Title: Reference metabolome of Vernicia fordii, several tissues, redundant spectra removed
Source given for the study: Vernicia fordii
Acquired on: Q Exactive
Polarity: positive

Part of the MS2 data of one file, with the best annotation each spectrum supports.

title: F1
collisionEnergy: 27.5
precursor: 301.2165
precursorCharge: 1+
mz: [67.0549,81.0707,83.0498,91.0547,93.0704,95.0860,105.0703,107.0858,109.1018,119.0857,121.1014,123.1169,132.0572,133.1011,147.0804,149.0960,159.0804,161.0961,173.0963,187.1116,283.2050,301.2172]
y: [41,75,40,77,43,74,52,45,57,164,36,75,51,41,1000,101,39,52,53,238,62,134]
label: ["C5H7+","C6H9+","C5H7O+","C7H7+","C7H9+","C7H11+","C8H9+","C8H11+","C8H13+","C9H11+",null,"C9H15+",null,"C10H13+","C10H11O+","C10H13O+",null,"C11H13O+","C12H13O+","C13H15O+","C20H27O+ (loss of H2O)","precursor"]
ID: Composition C20H29O2+; not identified further. Estimated probability 1.00.

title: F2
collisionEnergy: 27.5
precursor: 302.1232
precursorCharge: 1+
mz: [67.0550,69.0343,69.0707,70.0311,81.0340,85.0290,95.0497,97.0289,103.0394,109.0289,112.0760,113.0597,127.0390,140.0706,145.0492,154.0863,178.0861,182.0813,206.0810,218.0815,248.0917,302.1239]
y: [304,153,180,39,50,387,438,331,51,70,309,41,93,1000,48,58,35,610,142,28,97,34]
label: ["C5H7+","C4H5O+","C5H9+",null,"C5H5O+","C4H5O2+","C6H7O+","C5H5O2+","C4H7O3+","C6H5O2+","C6H10NO+","C6H9O2+","C6H7O3+","C7H10NO2+","C6H9O4+","C8H12NO2+",null,"C9H12NO3+","C11H12NO3+ (loss of C2H8O4)",null,"C13H14NO4+ (loss of 3 H2O)","precursor"]
ID: Composition C13H20NO7+; not identified further. Estimated probability 1.00.

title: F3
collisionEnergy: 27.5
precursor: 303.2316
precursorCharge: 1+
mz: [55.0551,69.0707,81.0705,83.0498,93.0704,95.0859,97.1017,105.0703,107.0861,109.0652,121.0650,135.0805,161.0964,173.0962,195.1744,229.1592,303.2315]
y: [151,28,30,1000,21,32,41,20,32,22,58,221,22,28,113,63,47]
label: ["C4H7+",null,null,"C5H7O+",null,null,"C7H13+",null,null,null,"C8H9O+","C9H11O+",null,null,"C13H23O+","C16H21O+ (loss of C4H10O)","precursor"]
ID: Composition C20H31O2+; not identified further. Estimated probability 1.00.

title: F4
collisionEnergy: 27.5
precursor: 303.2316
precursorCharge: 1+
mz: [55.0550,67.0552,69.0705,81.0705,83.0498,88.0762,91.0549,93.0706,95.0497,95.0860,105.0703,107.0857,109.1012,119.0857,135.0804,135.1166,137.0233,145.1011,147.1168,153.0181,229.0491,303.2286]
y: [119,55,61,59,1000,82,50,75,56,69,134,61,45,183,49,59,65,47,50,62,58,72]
label: ["C4H7+","C5H7+","C5H9+","C6H9+","C5H7O+",null,"C7H7+","C7H9+","C6H7O+","C7H11+","C8H9+","C8H11+","C8H13+","C9H11+","C9H11O+","C10H15+",null,"C11H13+","C11H15+",null,null,"precursor"]
ID: Composition C20H31O2+; not identified further. Estimated probability 1.00.

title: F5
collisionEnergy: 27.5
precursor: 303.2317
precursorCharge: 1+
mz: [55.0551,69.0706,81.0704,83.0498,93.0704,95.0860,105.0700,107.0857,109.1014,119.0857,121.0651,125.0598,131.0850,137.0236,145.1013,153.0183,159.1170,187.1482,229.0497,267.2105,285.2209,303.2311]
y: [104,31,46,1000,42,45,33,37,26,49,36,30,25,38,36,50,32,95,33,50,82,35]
label: ["C4H7+",null,"C6H9+","C5H7O+","C7H9+","C7H11+",null,null,null,"C9H11+",null,null,null,null,null,null,null,"C14H19+",null,"C20H27+ (loss of 2 H2O)","C20H29O+ (loss of H2O)","precursor"]
ID: Composition C20H31O2+; not identified further. Estimated probability 1.00.

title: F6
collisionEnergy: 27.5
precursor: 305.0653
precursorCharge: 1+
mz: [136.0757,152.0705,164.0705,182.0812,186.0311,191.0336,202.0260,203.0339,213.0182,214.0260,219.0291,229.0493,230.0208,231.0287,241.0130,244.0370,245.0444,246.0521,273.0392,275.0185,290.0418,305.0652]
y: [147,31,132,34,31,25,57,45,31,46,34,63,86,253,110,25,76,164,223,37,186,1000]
label: [null,null,null,null,"C11H6O3+•","C10H7O4+","C11H6O4+•","C11H7O4+",null,null,"C11H7O5+ (loss of C4H6O2)","C13H9O4+ (loss of C2H4O3)",null,"C12H7O5+ (loss of C3H6O2)",null,null,"C13H9O5+ (loss of C2H4O2)","C13H10O5+•","C14H9O6+ (loss of CH4O)","C13H7O7+ (loss of C2H6)","C14H10O7+•","precursor"]
ID: C15H13O7+; most likely C15H12O7 as [M+H]+. No structure assigned. Estimated probability 0.94.

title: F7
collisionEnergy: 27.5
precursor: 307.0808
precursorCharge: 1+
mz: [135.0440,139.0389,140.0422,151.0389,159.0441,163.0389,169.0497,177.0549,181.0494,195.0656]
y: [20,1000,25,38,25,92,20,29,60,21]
label: ["C8H7O2+","C7H7O3+",null,"C8H7O3+","C10H7O2+","C9H7O3+","C8H9O4+","C10H9O3+","C9H9O4+ (*C1Oc2cc(O)cc(O)c2CC1O)","C10H11O4+"]
ID: [M+H]+ of Epigallocatechin (C15H14O7); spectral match. c1(O)cc(C2Oc3cc(O)cc(O)c3CC2O)cc(O)c1O

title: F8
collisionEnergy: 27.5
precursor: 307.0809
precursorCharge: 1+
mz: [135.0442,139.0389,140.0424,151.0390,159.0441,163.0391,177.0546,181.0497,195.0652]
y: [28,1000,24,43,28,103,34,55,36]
label: ["C8H7O2+","C7H7O3+",null,"C8H7O3+","C10H7O2+","C9H7O3+","C10H9O3+","C9H9O4+ (*C1Oc2cc(O)cc(O)c2CC1O)","C10H11O4+"]
ID: C15H14O7, seen as [M+H]+. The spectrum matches Epigallocatechin, Oc1cc(O)c2c(c1)OC(c1cc(O)c(O)c(O)c1)C(O)C2 (MSI level 2). Belongs to Phenylpropanoids and polyketides > Flavonoids.

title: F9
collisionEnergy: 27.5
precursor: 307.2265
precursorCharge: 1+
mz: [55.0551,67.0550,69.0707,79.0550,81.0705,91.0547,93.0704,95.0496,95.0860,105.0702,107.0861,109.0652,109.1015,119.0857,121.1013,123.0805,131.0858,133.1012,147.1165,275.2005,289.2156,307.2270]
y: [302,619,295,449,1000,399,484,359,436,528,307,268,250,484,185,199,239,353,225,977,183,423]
label: ["C4H7+","C5H7+","C5H9+","C6H7+","C6H9+","C7H7+","C7H9+","C6H7O+","C7H11+","C8H9+","C8H11+","C7H9O+","C8H13+","C9H11+","C9H13+","C8H11O+","C10H11+","C10H13+","C11H15+","C18H27O2+ (loss of CH4O)","C19H29O2+ (loss of H2O)","precursor"]
ID: Composition C19H31O3+; not identified further. Estimated probability 1.00.
Candidates for C19H30O3 [M+H]+, with the chance of each: CCC=CCC1C(=O)C=CC1CCCCCCCC(=O)OC, p=0.10; none of these, p=0.90

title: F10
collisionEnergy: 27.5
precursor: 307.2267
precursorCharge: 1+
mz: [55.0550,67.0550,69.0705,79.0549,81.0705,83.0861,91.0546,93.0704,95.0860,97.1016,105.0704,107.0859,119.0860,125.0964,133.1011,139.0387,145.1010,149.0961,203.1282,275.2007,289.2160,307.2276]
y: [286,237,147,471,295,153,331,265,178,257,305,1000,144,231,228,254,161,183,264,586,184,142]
label: ["C4H7+","C5H7+","C5H9+","C6H7+","C6H9+","C6H11+","C7H7+","C7H9+","C7H11+","C7H13+","C8H9+","C8H11+","C9H11+","C8H13O+","C10H13+","C7H7O3+","C11H13+","C10H13O+",null,"C18H27O2+ (loss of CH4O)","C19H29O2+ (loss of H2O)","precursor"]
ID: Composition C19H31O3+; not identified further. Estimated probability 1.00.

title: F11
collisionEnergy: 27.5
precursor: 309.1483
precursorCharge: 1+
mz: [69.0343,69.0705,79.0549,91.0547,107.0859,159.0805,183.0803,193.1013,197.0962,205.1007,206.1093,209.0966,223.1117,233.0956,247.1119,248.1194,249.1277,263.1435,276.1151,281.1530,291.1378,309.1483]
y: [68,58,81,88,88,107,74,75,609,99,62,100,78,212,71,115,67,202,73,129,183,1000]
label: ["C4H5O+","C5H9+","C6H7+","C7H7+","C8H11+","C11H11O+","C13H11O+","C15H13+","C14H13O+","C16H13+","C16H14+•","C15H13O+","C16H15O+ (loss of C4H6O2)","C17H13O+ (loss of C3H8O2)","C18H15O+ (loss of C2H6O2)","C18H16O+•","C18H17O+ (loss of C2H4O2)","C19H19O+ (loss of CH2O2)","C19H16O2+•","C19H21O2+ (loss of CO)","C20H19O2+ (loss of H2O)","precursor"]
ID: Composition C20H21O3+; not identified further. Estimated probability 1.00.

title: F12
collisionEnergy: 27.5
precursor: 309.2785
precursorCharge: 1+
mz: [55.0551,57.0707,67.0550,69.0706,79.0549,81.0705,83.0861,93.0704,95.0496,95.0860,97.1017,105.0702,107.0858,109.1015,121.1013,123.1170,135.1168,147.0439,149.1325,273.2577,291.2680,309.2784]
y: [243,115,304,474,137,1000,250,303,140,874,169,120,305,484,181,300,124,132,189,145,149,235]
label: ["C4H7+","C4H9+","C5H7+","C5H9+","C6H7+","C6H9+","C6H11+","C7H9+","C6H7O+","C7H11+","C7H13+","C8H9+","C8H11+","C8H13+","C9H13+","C9H15+","C10H15+",null,"C11H17+","C20H33+ (loss of 2 H2O)","C20H35O+ (loss of H2O)","precursor"]
ID: Composition C20H37O2+; not identified further. Class: Fatty Acyls. Estimated probability 1.00.

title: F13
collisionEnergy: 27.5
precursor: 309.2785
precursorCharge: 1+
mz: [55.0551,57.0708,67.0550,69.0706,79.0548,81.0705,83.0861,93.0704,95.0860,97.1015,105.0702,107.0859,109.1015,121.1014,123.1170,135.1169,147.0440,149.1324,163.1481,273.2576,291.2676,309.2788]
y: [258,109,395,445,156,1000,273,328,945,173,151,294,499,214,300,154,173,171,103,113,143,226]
label: ["C4H7+","C4H9+","C5H7+","C5H9+","C6H7+","C6H9+","C6H11+","C7H9+","C7H11+","C7H13+","C8H9+","C8H11+","C8H13+","C9H13+","C9H15+","C10H15+",null,"C11H17+","C12H19+","C20H33+ (loss of 2 H2O)","C20H35O+ (loss of H2O)","precursor"]
ID: Composition C20H37O2+; not identified further. Class: Fatty Acyls. Estimated probability 1.00.

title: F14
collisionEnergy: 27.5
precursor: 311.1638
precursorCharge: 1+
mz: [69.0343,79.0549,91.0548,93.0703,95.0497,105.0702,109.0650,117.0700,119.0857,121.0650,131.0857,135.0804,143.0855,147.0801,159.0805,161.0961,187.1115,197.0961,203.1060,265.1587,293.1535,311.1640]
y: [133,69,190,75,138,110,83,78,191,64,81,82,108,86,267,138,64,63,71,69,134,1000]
label: ["C4H5O+","C6H7+","C7H7+","C7H9+","C6H7O+","C8H9+","C7H9O+","C9H9+","C9H11+","C8H9O+","C10H11+","C9H11O+","C11H11+","C10H11O+","C11H11O+","C11H13O+","C13H15O+","C14H13O+","C13H15O2+","C19H21O+ (loss of CH2O2)","C20H21O2+ (loss of H2O)","precursor"]
ID: Composition C20H23O3+; not identified further. Estimated probability 1.00.

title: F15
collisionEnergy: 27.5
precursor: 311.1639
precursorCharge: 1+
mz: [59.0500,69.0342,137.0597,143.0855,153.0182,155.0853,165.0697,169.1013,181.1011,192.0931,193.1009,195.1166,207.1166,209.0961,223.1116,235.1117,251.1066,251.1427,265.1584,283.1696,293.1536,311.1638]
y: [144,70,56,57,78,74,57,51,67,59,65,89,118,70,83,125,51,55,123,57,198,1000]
label: ["C3H7O+","C4H5O+","C8H9O2+","C11H11+",null,"C12H11+","C13H9+","C13H13+","C14H13+","C15H12+•","C15H13+","C15H15+","C16H15+","C15H13O+","C16H15O+ (loss of C4H8O2)","C17H15O+ (loss of C3H8O2)","C17H15O2+ (loss of C3H8O)","C18H19O+ (loss of C2H4O2)","C19H21O+ (loss of CH2O2)","C19H23O2+ (loss of CO)","C20H21O2+ (loss of H2O)","precursor"]
ID: Composition C20H23O3+; not identified further. Estimated probability 1.00.

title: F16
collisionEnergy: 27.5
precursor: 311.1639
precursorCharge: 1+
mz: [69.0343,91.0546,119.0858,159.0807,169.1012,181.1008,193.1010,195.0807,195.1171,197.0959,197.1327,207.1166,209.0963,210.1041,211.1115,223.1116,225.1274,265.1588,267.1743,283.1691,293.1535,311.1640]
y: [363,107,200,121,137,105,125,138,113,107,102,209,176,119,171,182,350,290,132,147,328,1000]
label: ["C4H5O+","C7H7+","C9H11+","C11H11O+","C13H13+","C14H13+","C15H13+","C14H11O+","C15H15+","C14H13O+","C15H17+","C16H15+","C15H13O+","C15H14O+•","C15H15O+","C16H15O+ (loss of C4H8O2)","C16H17O+ (loss of C4H6O2)","C19H21O+ (loss of CH2O2)","C19H23O+ (loss of CO2)","C19H23O2+ (loss of CO)","C20H21O2+ (loss of H2O)","precursor"]
ID: Composition C20H23O3+; not identified further. Estimated probability 0.99.

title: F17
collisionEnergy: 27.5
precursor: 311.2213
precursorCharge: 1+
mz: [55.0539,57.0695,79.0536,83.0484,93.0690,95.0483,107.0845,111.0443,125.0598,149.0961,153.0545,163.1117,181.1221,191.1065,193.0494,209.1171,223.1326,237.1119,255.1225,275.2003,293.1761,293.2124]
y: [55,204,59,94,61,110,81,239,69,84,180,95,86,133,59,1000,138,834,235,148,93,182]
label: ["C4H7+","C4H9+","C6H7+","C5H7O+","C7H9+","C6H7O+",null,"C6H7O2+","C7H9O2+","C10H13O+","C8H9O3+","C11H15O+","C11H17O2+",null,null,"C12H17O3+","C13H19O3+ (loss of C5H12O)",null,null,"C18H27O2+ (loss of 2 H2O)",null,"C18H29O3+ (loss of H2O)"]
ID: Composition C18H31O4+; not identified further. Estimated probability 0.99.

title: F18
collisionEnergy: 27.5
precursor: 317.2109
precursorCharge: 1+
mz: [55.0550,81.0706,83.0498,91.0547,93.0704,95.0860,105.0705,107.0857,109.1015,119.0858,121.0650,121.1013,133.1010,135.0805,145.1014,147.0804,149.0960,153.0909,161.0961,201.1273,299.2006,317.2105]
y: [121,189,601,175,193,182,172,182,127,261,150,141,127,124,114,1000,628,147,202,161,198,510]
label: ["C4H7+","C6H9+","C5H7O+","C7H7+","C7H9+","C7H11+","C8H9+","C8H11+","C8H13+","C9H11+","C8H9O+","C9H13+","C10H13+","C9H11O+","C11H13+","C10H11O+","C10H13O+","C9H13O2+","C11H13O+","C14H17O+","C20H27O2+ (loss of H2O)","precursor"]
ID: C20H29O3+; most likely C20H28O3 as [M+H]+. No structure assigned. Estimated probability 0.86.
Candidates for C20H28O3 [M+H]+, with the chance of each: Cafestol, CC12CCc3occc3C1CCC13CC(CCC12)C(O)(CO)C3, p=0.48; CC(C)c1ccc2c(c1)C(O)CC1C(C)(C(=O)O)CCCC21C, p=0.07; C=CC1(C)CC2CCC3C(C)(C(=O)O)CCCC3(C)C2=CC1=O, p=0.04; none of these, p=0.41

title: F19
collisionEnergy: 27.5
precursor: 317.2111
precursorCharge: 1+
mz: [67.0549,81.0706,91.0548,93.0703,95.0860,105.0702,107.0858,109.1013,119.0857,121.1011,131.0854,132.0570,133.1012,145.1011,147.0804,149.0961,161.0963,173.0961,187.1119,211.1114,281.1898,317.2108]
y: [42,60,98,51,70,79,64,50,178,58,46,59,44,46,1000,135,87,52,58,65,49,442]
label: ["C5H7+","C6H9+","C7H7+","C7H9+","C7H11+","C8H9+","C8H11+","C8H13+","C9H11+","C9H13+","C10H11+",null,"C10H13+","C11H13+","C10H11O+","C10H13O+","C11H13O+","C12H13O+","C13H15O+",null,"C20H25O+ (loss of 2 H2O)","precursor"]
ID: C20H29O3+; most likely C20H28O3 as [M+H]+. No structure assigned. Estimated probability 0.73.

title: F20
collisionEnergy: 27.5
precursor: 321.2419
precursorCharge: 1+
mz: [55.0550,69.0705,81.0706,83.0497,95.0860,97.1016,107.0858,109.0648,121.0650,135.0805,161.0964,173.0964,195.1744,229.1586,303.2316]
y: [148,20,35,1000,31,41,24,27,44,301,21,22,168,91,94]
label: ["C4H7+",null,null,"C5H7O+",null,"C7H13+",null,null,"C8H9O+","C9H11O+",null,null,"C13H23O+",null,"C20H31O2+ (loss of H2O)"]
ID: Composition C20H33O3+; not identified further. Estimated probability 1.00.

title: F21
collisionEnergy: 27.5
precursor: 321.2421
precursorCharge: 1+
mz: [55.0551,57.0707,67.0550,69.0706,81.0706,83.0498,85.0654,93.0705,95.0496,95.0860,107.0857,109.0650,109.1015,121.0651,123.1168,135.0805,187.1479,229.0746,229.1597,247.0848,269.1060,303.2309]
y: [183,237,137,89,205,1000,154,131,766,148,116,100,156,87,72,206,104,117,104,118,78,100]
label: ["C4H7+","C4H9+","C5H7+","C5H9+","C6H9+","C5H7O+","C5H9O+","C7H9+","C6H7O+","C7H11+","C8H11+","C7H9O+","C8H13+","C8H9O+","C9H15+","C9H11O+","C14H19+",null,null,null,null,null]
ID: C20H33O3+; most likely C20H32O3 as [M+H]+. No structure assigned. Estimated probability 0.82.

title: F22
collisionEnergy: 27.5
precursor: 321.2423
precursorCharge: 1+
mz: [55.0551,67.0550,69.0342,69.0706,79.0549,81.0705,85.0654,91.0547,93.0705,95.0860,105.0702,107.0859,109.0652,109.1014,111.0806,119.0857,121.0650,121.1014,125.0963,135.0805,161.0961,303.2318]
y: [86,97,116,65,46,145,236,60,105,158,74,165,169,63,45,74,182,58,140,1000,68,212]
label: ["C4H7+","C5H7+","C4H5O+","C5H9+","C6H7+","C6H9+","C5H9O+","C7H7+","C7H9+","C7H11+","C8H9+","C8H11+","C7H9O+","C8H13+","C7H11O+","C9H11+","C8H9O+","C9H13+","C8H13O+","C9H11O+","C11H13O+","C20H31O2+ (loss of H2O)"]
ID: C20H33O3+; most likely C20H32O3 as [M+H]+. No structure assigned. Class: Prenol lipids. Estimated probability 0.95.
Candidates for C20H32O3 [M+H]+, with the chance of each: CC1=CC(=O)CC2C1(C)CCC(C)C2(C)CCC(C)CC(=O)O, p=0.31; none of these, p=0.69

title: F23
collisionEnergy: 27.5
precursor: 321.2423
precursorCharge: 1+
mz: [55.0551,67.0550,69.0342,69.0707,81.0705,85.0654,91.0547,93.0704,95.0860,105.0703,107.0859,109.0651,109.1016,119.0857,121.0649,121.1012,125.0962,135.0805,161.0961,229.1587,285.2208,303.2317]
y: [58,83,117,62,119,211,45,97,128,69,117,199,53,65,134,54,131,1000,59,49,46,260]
label: ["C4H7+","C5H7+","C4H5O+","C5H9+","C6H9+","C5H9O+","C7H7+","C7H9+","C7H11+","C8H9+","C8H11+","C7H9O+","C8H13+","C9H11+","C8H9O+","C9H13+","C8H13O+","C9H11O+","C11H13O+",null,"C20H29O+ (loss of 2 H2O)","C20H31O2+ (loss of H2O)"]
ID: C20H33O3+; most likely C20H32O3 as [M+H]+. No structure assigned. Class: Prenol lipids. Estimated probability 0.95.
Candidates for C20H32O3 [M+H]+, with the chance of each: CC1=CC(=O)CC2C1(C)CCC(C)C2(C)CCC(C)CC(=O)O, p=0.31; none of these, p=0.69

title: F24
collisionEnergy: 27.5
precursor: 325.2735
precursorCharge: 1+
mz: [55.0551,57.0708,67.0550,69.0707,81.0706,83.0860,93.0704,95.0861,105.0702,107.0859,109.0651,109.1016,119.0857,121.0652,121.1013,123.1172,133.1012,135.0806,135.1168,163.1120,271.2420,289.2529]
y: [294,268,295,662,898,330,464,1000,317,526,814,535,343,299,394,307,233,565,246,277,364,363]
label: ["C4H7+","C4H9+","C5H7+","C5H9+","C6H9+","C6H11+","C7H9+","C7H11+","C8H9+","C8H11+","C7H9O+","C8H13+","C9H11+","C8H9O+","C9H13+","C9H15+","C10H13+","C9H11O+","C10H15+","C11H15O+","C20H31+ (loss of 3 H2O)","C20H33O+ (loss of 2 H2O)"]
ID: Composition C20H37O3+; not identified further. Estimated probability 1.00.

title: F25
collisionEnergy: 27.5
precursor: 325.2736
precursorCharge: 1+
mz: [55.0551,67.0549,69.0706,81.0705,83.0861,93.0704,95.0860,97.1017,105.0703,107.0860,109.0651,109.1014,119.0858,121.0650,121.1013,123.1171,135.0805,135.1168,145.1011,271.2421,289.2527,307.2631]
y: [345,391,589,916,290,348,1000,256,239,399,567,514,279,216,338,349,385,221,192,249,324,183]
label: ["C4H7+","C5H7+","C5H9+","C6H9+","C6H11+","C7H9+","C7H11+","C7H13+","C8H9+","C8H11+","C7H9O+","C8H13+","C9H11+","C8H9O+","C9H13+","C9H15+","C9H11O+","C10H15+","C11H13+","C20H31+ (loss of 3 H2O)","C20H33O+ (loss of 2 H2O)","C20H35O2+ (loss of H2O)"]
ID: Composition C20H37O3+; not identified further. Estimated probability 1.00.
